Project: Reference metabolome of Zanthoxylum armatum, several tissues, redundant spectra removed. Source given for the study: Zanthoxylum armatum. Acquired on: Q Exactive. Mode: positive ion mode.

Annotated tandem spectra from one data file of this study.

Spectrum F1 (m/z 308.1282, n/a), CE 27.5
191.086 37 C15H11+
203.086 4 C16H11+
207.081 6
219.081 31 C16H11O+ (loss of C3H7NO2)
235.076 9
249.091 100 C17H13O2+ (loss of C2H5NO)
263.071 6
265.086 6
266.118 4 C17H16NO2+ (loss of C2H2O)
293.081 10
308.130 8 C19H18NO3+ (precursor)
Result: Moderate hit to N-acetylanonaine, CC(=O)N1CCc2cc3c(c4c2C1Cc1ccccc1-4)OCO3; C19H17NO3 as [M+H]+. The formula is firmer than the structure. Compound class: Alkaloids and derivatives > Aporphines.

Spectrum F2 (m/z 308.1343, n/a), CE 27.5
55.055 9 C4H7+
69.034 5 C4H5O+
70.066 15 C4H8N+
82.066 13 C5H8N+
84.081 8 C5H10N+
85.029 10 C4H5O2+
100.076 40 C5H10NO+
110.061 22 C6H8NO+
128.071 29 C6H10NO2+
146.081 100 C6H12NO3+
Result: C12H22NO8+; most likely C12H21NO8 as [M+H]+. No structure assigned. Estimated probability 0.96.

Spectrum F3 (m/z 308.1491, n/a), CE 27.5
55.055 2 C4H7+
56.966 1
58.066 4 C3H8N+
69.034 2 C4H5O+
70.066 6 C4H8N+
82.066 2 C5H8N+
84.081 2 C5H10N+
85.029 4 C4H5O2+
89.039 3 C7H5+
97.029 2 C5H5O2+
98.976 5
100.076 6 C5H10NO+
110.061 3 C6H8NO+
116.986 2
117.034 2 C8H5O+
117.070 1 C9H9+
128.071 4 C6H10NO2+
129.070 4 C10H9+
135.044 4 C8H7O2+
145.028 3 C9H5O2+
146.060 9 C9H8NO+
146.081 14 C6H12NO3+
163.039 19 C9H7O3+
184.112 2 C13H14N+
186.128 5 C13H16N+
198.127 1 C14H16N+
205.109 2
219.017 1
230.118 4 C14H16NO2+ (loss of C2H6O3)
231.126 5 C14H17NO2+•
237.028 2
244.134 5 C15H18NO2+ (loss of CH2O2 + H2O)
262.143 4
279.075 5
290.139 22 C16H20NO4+ (loss of H2O)
308.149 100 C16H22NO5+ (precursor)
Result: C16H22NO5+; most likely C16H21NO5 as [M+H]+. No structure assigned. Estimated probability 0.92.

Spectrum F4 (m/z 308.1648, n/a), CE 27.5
69.071 4 C5H9+
105.034 100 C7H5O+
134.060 35 C8H8NO+
144.081 5 C10H10N+
240.102 19 C15H14NO2+ (loss of C5H8)
Result: Ion formula C20H22NO2+; adduct and structure open. Estimated probability 0.98.
Candidates for C20H21NO2 [M+H]+, with the chance of each: CC(C)=CCOc1ccc(C=CNC(=O)c2ccccc2)cc1 (in silico): 0.19; none of these: 0.81

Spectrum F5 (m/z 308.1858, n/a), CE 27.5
56.050 5 C3H6N+
60.045 4 C2H6NO+
67.055 22 C5H7+
74.061 13 C3H8NO+
79.055 100 C6H7+
81.071 24 C6H9+
84.045 4 C4H6NO+
91.055 56 C7H7+
93.070 12 C7H9+
95.050 16 C6H7O+
102.055 6 C4H8NO2+
105.070 50 C8H9+
107.050 9 C7H7O+
107.086 54 C8H11+
116.071 19 C5H10NO2+
119.086 20 C9H11+
129.070 5 C10H9+
131.086 12 C10H11+
133.102 19 C10H13+
134.060 33 C8H8NO+
134.081 29 C5H12NO3+
147.081 6 C10H11O+
147.117 52 C11H15+
175.112 13 C12H15O+
248.165 17 C15H22NO2+ (loss of C2H4O2)
308.186 18 C17H26NO4+ (precursor)
Result: C17H26NO4+; most likely C17H25NO4 as [M+H]+. No structure assigned. Estimated probability 0.72.

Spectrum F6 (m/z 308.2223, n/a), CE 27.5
55.055 7 C4H7+
57.034 40 C3H5O+
67.055 7 C5H7+
71.074 5
72.082 45 C4H10N+
79.055 23 C6H7+
81.034 5 C5H5O+
81.071 12 C6H9+
91.055 36 C7H7+
93.071 6 C7H9+
95.050 6 C6H7O+
95.086 5 C7H11+
105.070 14 C8H9+
107.050 52 C7H7O+
107.086 17 C8H11+
117.070 14 C9H9+
119.086 47 C9H11+
123.044 5 C7H7O2+
125.096 7 C8H13O+
129.070 11 C10H9+
131.049 7 C9H7O+
131.086 10 C10H11+
133.101 8 C10H13+
134.060 26 C8H8NO+
135.081 5 C9H11O+
145.065 6 C10H9O+
145.101 9 C11H13+
147.081 34 C10H11O+
159.117 6 C12H15+
163.112 8 C11H15O+
173.133 7 C13H17+
201.128 7
219.138 16 C14H19O2+ (loss of C4H11NO)
237.150 16 C14H21O3+ (loss of C4H9N)
290.212 100 C18H28NO2+ (loss of H2O)
308.223 13 C18H30NO3+ (precursor)
Result: Ion formula C18H30NO3+; adduct and structure open. Estimated probability 1.00.

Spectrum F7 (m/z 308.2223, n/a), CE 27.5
58.066 8 C3H8N+
67.055 24 C5H7+
69.071 7 C5H9+
70.066 12 C4H8N+
79.055 10 C6H7+
81.034 4 C5H5O+
81.071 12 C6H9+
88.076 24 C4H10NO+
91.055 20 C7H7+
93.071 8 C7H9+
95.050 14 C6H7O+
95.086 7 C7H11+
105.070 11 C8H9+
106.066 8 C7H8N+
107.050 5 C7H7O+
107.086 5 C8H11+
116.050 6 C8H6N+
117.070 5 C9H9+
119.086 15 C9H11+
121.065 5 C8H9O+
129.070 5 C10H9+
131.086 17 C10H11+
133.101 6 C10H13+
134.060 100 C8H8NO+
135.081 6 C9H11O+
143.085 5 C11H11+
144.081 11 C10H10N+
147.081 5 C10H11O+
185.133 5
203.143 5 C14H19O+
290.212 14 C18H28NO2+ (loss of H2O)
308.222 12 C18H30NO3+ (precursor)
Result: Ion formula C18H30NO3+; adduct and structure open. Estimated probability 0.99.

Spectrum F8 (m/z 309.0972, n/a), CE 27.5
69.034 4 C4H5O+
81.034 16 C5H5O+
85.029 6 C4H5O2+
91.055 9 C7H7+
109.029 14 C6H5O2+
119.049 24 C8H7O+
147.044 100 C9H7O2+
165.055 4 C9H9O3+
291.087 15 C15H15O6+ (loss of H2O)
Result: Ion formula C15H17O7+; adduct and structure open. Likely class: Cinnamic acids and derivatives. Estimated probability 1.00.

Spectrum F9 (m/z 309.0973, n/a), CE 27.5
69.034 5 C4H5O+
81.034 15 C5H5O+
85.029 5 C4H5O2+
91.055 9 C7H7+
109.029 7 C6H5O2+
119.050 24 C8H7O+
147.044 100 C9H7O2+
165.055 4 C9H9O3+
291.087 16 C15H15O6+ (loss of H2O)
Result: Ion formula C15H17O7+; adduct and structure open. Likely class: Cinnamic acids and derivatives. Estimated probability 1.00.

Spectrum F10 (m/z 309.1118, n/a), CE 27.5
58.066 6 C3H8N+
58.996 17 C2H3S+
68.050 8 C4H6N+
69.034 6 C4H5O+
70.030 15 C3H4NO+
70.066 6 C4H8N+
72.045 10 C3H6NO+
76.022 16 C2H6NS+
76.040 8 C2H6NO2+
80.050 7 C5H6N+
84.045 8 C4H6NO+
84.081 9 C5H10N+
85.011 26 C4H5S+
85.029 7 C4H5O2+
86.007 64 C3H4NS+
86.097 7 C5H12N+
86.991 90 C3H3OS+
88.022 6 C3H6NS+
98.976 6 H3O4S+
102.038 8 C4H8NS+
102.056 6 C4H8NO2+
112.022 51 C5H6NS+
114.037 10 C5H8NS+
116.017 31 C4H6NOS+
130.032 19 C5H8NOS+
130.050 7 C5H8NO3+
142.032 6 C6H8NOS+
143.028 61 C5H7N2OS+
144.011 7 C5H6NO2S+
147.045 17 C9H7O2+
158.027 7 C6H8NO2S+
169.043 16 C7H9N2OS+
171.022 12
189.033 100 C6H9N2O3S+
215.049 57 C8H11N2O3S+ (loss of C3H10O3)
217.064 6 C8H13N2O3S+ (loss of C3H8O3)
Result: Tentative composition C11H21N2O6S+. Estimated probability 0.61.

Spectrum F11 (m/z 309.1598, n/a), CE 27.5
135.044 100 C8H7O2+
144.081 79 C10H10N+
166.086 4 C9H12NO2+
309.159 7 C19H21N2O2+ (precursor)
Result: C19H21N2O2+; most likely C19H20N2O2 as [M+H]+. No structure assigned. Estimated probability 0.99.
Candidates for C19H20N2O2 [M+H]+, with the chance of each: N-[2-(1H-indol-3-yl)ethyl]-2-methoxy-N-methylbenzamide, COc1ccccc1C(=O)N(C)CCc1c[nH]c2ccccc12: 0.30; N-[2-(1H-indol-3-yl)ethyl]-4-methoxy-N-methylbenzamide, COc1ccc(C(=O)N(C)CCc2c[nH]c3ccccc23)cc1: 0.07; none of these: 0.63

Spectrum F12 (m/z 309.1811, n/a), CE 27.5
72.082 15 C4H10N+
84.082 5 C5H10N+
91.055 6 C7H7+
119.050 19 C8H7O+
146.118 5 C7H16NO2+
147.044 100 C9H7O2+
163.144 5 C7H19N2O2+
218.118 13 C13H16NO2+ (loss of C3H9NO2)
309.181 50 C16H25N2O4+ (precursor)
Result: C16H25N2O4+; most likely C16H24N2O4 as [M+H]+. No structure assigned. Likely class: Cinnamic acids and derivatives. Estimated probability 0.98.
Candidates for C16H24N2O4 [M+H]+, with the chance of each: O=C(C=Cc1ccc(O)cc1)NCCCCNCC(O)CO (in silico): 0.18; none of these: 0.82

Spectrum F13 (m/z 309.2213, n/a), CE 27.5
55.055 16 C4H7+
67.055 36 C5H7+
69.071 22 C5H9+
79.055 32 C6H7+
81.071 47 C6H9+
91.055 53 C7H7+
93.071 87 C7H9+
95.050 65 C6H7O+
95.086 50 C7H11+
97.065 25 C6H9O+
105.070 93 C8H9+
107.086 51 C8H11+
109.102 29 C8H13+
117.070 19 C9H9+
119.086 70 C9H11+
121.102 98 C9H13+
129.070 17 C10H9+
131.086 50 C10H11+
133.101 46 C10H13+
135.117 17 C10H15+
142.078 16 C11H10+•
143.086 33 C11H11+
145.101 60 C11H13+
147.117 18 C11H15+
156.094 16 C12H12+•
157.101 46 C12H13+
159.117 52 C12H15+
169.102 24 C13H13+
171.117 25 C13H15+
173.133 23 C13H17+
183.117 17 C14H15+
185.133 16 C14H17+
187.148 26 C14H19+
197.133 15 C15H17+
199.149 15 C15H19+
309.221 100 C22H29O+ (precursor)
Result: Ion formula C22H29O+; adduct and structure open. Estimated probability 0.97.
Candidates, with the chance of each: CC(C=CC=C(C)C=CC1C(C)=CC(O)CC1(C)C)=CC=CC=O as [M+H-H2O]+: 0.19; CC(C=CC=C(C)C=CC=CC1=C(C)C=CCC1(C)C)=CC=O as [M+H]+: 0.11; 2,6,11,15-tetramethyloctadeca-2,4,6,8,10,12,14,16-octaenal, CC=CC(C)=CC=CC(C)=CC=CC=C(C)C=CC=C(C)C=O as [M+H]+: 0.04; none of these: 0.66

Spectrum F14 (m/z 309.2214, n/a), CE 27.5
55.055 14 C4H7+
67.055 33 C5H7+
69.071 17 C5H9+
79.055 37 C6H7+
81.071 45 C6H9+
91.055 43 C7H7+
93.071 82 C7H9+
95.050 55 C6H7O+
95.086 42 C7H11+
97.065 22 C6H9O+
105.070 92 C8H9+
107.086 45 C8H11+
109.065 14 C7H9O+
109.102 27 C8H13+
117.070 19 C9H9+
119.086 67 C9H11+
121.102 100 C9H13+
131.086 40 C10H11+
133.101 41 C10H13+
135.044 30
135.117 14 C10H15+
137.060 13
142.078 18 C11H10+•
143.086 31 C11H11+
145.101 51 C11H13+
157.101 37 C12H13+
159.117 41 C12H15+
169.102 20 C13H13+
171.117 16 C13H15+
173.133 19 C13H17+
183.117 12 C14H15+
187.112 13 C13H15O+
187.148 26 C14H19+
219.081 15
279.102 15
309.221 69 C22H29O+ (precursor)
Result: Ion formula C22H29O+; adduct and structure open. Estimated probability 0.97.

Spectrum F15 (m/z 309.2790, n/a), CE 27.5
55.055 19 C4H7+
57.071 77 C4H9+
67.055 18 C5H7+
69.071 19 C5H9+
71.086 100 C5H11+
79.055 14 C6H7+
81.071 41 C6H9+
83.086 12 C6H11+
91.055 10 C7H7+
93.071 15 C7H9+
95.086 45 C7H11+
97.102 9 C7H13+
105.070 9 C8H9+
107.086 13 C8H11+
109.102 20 C8H13+
113.133 10 C8H17+
119.086 10 C9H11+
121.102 6 C9H13+
123.117 20 C9H15+
125.097 7 C8H13O+
133.101 9 C10H13+
137.133 4 C10H17+
141.127 9 C9H17O+
151.112 5 C10H15O+
151.148 15 C11H19+
167.143 6 C11H19O+
179.143 7 C12H19O+
273.186 7
291.196 48
291.268 27 C20H35O+ (loss of H2O)
309.279 38 C20H37O2+ (precursor)
Result: Ion formula C20H37O2+; adduct and structure open. Likely class: Fatty Acyls. Estimated probability 1.00.

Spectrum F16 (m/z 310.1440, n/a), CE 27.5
190.078 10
191.086 73 C15H11+
207.081 7 C15H11O+
218.096 18 C16H12N+ (loss of C3H8O3)
219.081 66 C16H11O+ (loss of C3H9NO2)
219.104 7
220.088 6
234.092 4 C16H12NO+ (loss of C3H8O2)
236.084 9
236.107 100 C16H14NO+ (loss of C3H6O2)
251.107 25 C17H15O2+ (loss of C2H5NO)
278.118 49 C18H16NO2+ (loss of CH4O)
310.144 19 C19H20NO3+ (precursor)
Result: Ion formula C19H20NO3+; adduct and structure open. Estimated probability 1.00.

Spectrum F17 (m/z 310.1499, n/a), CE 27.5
57.071 5 C4H9+
58.066 10
61.029 4 C2H5O2+
67.055 8 C5H7+
69.034 7 C4H5O+
71.050 6 C4H7O+
85.029 35 C4H5O2+
95.050 12 C6H7O+
97.029 7 C5H5O2+
113.060 28 C6H9O2+
127.039 9 C6H7O3+
131.071 100 C6H11O3+
145.050 16 C6H9O4+
163.061 6 C6H11O5+
Result: Ion formula C12H24NO8+; adduct and structure open. Estimated probability 1.00.

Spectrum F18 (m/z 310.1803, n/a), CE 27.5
69.071 14 C5H9+
93.071 6 C7H9+
103.055 4 C8H7+
105.034 100 C7H5O+
121.065 61 C8H9O+
189.128 12 C13H17O+
242.118 34 C15H16NO2+ (loss of C5H8)
Result: Ion formula C20H24NO2+; adduct and structure open. Likely class: Benzene and substituted derivatives. Estimated probability 1.00.
